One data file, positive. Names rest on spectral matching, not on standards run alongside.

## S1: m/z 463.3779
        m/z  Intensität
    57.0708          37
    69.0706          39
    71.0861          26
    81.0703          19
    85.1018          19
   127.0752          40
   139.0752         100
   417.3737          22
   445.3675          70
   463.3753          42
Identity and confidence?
Composition C29H51O4+; not identified further. CE 27.5.
Peak formulas, by exact mass: 57.0708: C4H9+; 69.0706: C5H9+; 71.0861: C5H11+; 81.0703: C6H9+; 85.1018: C6H13+; 127.0752: C7H11O2+; 139.0752: C8H11O2+; 417.3737: C28H49O2+ (CH2O2 lost); 445.3675: C29H49O3+ (H2O lost); 463.3753: precursor

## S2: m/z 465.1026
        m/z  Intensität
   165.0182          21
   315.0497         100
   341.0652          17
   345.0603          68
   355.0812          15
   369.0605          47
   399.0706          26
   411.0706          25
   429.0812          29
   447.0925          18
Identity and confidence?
Composition C21H21O12+; not identified further. CE 27.5.
Peak formulas, by exact mass: 165.0182: C8H5O4+; 315.0497: C16H11O7+; 345.0603: C17H13O8+; 355.0812: C19H15O7+; 369.0605: C19H13O8+ (C2H8O4 lost); 447.0925: C21H19O11+ (H2O lost)

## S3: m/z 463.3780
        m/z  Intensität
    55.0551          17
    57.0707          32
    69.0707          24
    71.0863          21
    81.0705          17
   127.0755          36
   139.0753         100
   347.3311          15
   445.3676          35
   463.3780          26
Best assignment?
Composition C29H51O4+; not identified further. CE 27.5.
Peak formulas, by exact mass: 55.0551: C4H7+; 57.0707: C4H9+; 69.0707: C5H9+; 71.0863: C5H11+; 81.0705: C6H9+; 127.0755: C7H11O2+; 139.0753: C8H11O2+; 347.3311: C24H43O+; 445.3676: C29H49O3+ (H2O lost); 463.3780: precursor

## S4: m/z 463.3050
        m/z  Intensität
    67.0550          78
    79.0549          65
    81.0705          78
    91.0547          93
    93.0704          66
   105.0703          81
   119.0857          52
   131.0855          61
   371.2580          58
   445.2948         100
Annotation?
Composition C27H43O6+; not identified further. CE 27.5.
Peak formulas, by exact mass: 67.0550: C5H7+; 79.0549: C6H7+; 81.0705: C6H9+; 91.0547: C7H7+; 93.0704: C7H9+; 105.0703: C8H9+; 119.0857: C9H11+; 131.0855: C10H11+; 371.2580: C24H35O3+ (C3H8O3 lost); 445.2948: C27H41O5+ (H2O lost)

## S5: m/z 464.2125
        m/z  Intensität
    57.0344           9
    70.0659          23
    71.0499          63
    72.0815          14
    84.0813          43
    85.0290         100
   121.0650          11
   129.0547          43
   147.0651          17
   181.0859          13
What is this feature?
Composition C20H34NO11+; not identified further. CE 27.5.
Peak formulas, by exact mass: 57.0344: C3H5O+; 71.0499: C4H7O+; 85.0290: C4H5O2+; 121.0650: C8H9O+; 129.0547: C6H9O3+; 147.0651: C6H11O4+; 181.0859: C10H13O3+

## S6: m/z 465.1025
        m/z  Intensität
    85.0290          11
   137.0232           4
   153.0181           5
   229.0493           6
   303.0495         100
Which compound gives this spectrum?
C21H20O12, seen as [M+H]+. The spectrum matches Hyperoside, O=c1c(OC2OC(CO)C(O)C(O)C2O)c(-c2ccc(O)c(O)c2)oc2cc(O)cc(O)c12 (MSI level 2). The isomer Isoquercitroside (O=c1c(OC2OC(C(O)CO)C(O)C2O)c(-c2ccc(O)c(O)c2)oc2cc(O)cc(O)c12) fits about as well. CE 27.5.
Peak formulas, by exact mass: 85.0290: C4H5O2+; 137.0232: C7H5O3+; 153.0181: C7H5O4+; 229.0493: C13H9O4+

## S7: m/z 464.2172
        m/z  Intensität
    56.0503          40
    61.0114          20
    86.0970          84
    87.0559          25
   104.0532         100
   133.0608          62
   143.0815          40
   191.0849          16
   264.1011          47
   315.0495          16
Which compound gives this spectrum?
C18H34N5O7S+; most likely C18H33N5O7S as [M+H]+. No structure assigned. CE 27.5.
Peak formulas, by exact mass: 56.0503: C3H6N+; 61.0114: C2H5S+; 86.0970: C5H12N+; 87.0559: C3H7N2O+; 104.0532: C4H10NS+; 133.0608: C4H9N2O3+; 143.0815: C6H11N2O2+; 191.0849: C7H15N2O2S+; 264.1011: C9H18N3O4S+
Possible structures for C18H33N5O7S [M+H]+ (probability): CCC(C)C(N)C(=O)NC(CO)C(=O)NC(CCSC)C(=O)NC(CC(N)=O)C(=O)O (in silico) (0.13); other (0.87)

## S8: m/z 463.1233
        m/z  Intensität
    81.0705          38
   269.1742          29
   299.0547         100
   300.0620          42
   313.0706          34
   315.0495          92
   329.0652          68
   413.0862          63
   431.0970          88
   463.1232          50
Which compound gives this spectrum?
Composition C22H23O11+; not identified further. CE 27.5.
Peak formulas, by exact mass: 81.0705: C6H9+; 299.0547: C16H11O6+; 313.0706: C17H13O6+; 431.0970: C21H19O10+ (CH4O lost); 463.1232: precursor

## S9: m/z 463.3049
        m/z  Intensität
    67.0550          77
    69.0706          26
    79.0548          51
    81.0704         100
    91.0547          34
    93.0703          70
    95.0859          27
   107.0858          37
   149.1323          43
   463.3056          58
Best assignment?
Composition C27H43O6+; not identified further. CE 27.5.
Peak formulas, by exact mass: 67.0550: C5H7+; 69.0706: C5H9+; 79.0548: C6H7+; 81.0704: C6H9+; 91.0547: C7H7+; 93.0703: C7H9+; 95.0859: C7H11+; 107.0858: C8H11+; 149.1323: C11H17+; 463.3056: precursor

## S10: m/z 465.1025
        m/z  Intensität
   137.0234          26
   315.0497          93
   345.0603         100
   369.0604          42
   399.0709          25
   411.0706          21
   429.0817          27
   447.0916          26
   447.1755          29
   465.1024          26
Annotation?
Composition C21H21O12+; not identified further. CE 27.5.
Peak formulas, by exact mass: 137.0234: C7H5O3+; 315.0497: C16H11O7+; 345.0603: C17H13O8+; 369.0604: C19H13O8+ (C2H8O4 lost); 399.0709: C20H15O9+ (CH6O3 lost); 429.0817: C21H17O10+ (2 H2O lost); 465.1024: precursor

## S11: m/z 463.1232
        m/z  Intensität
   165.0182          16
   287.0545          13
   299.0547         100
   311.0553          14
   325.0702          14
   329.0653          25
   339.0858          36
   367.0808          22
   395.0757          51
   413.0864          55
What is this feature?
Composition C22H23O11+; not identified further. CE 27.5.
Peak formulas, by exact mass: 165.0182: C8H5O4+; 299.0547: C16H11O6+; 311.0553: C17H11O6+; 329.0653: C17H13O7+; 413.0864: C21H17O9+ (CH6O2 lost)

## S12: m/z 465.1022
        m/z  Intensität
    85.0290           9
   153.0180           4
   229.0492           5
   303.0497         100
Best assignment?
C21H20O12, seen as [M+H]+. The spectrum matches Hyperoside, O=c1c(OC2OC(CO)C(O)C(O)C2O)c(-c2ccc(O)c(O)c2)oc2cc(O)cc(O)c12 (MSI level 2). Could also be Isoquercitroside (O=c1c(OC2OC(C(O)CO)C(O)C2O)c(-c2ccc(O)c(O)c2)oc2cc(O)cc(O)c12). CE 27.5.
Peak formulas, by exact mass: 85.0290: C4H5O2+; 153.0180: C7H5O4+; 229.0492: C13H9O4+; 303.0497: C15H11O7+

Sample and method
Organism listed for the study: Passiflora edulis
Acquired on: Q Exactive
Data set: Reference metabolome of Passiflora edulis, several tissues, redundant spectra removed
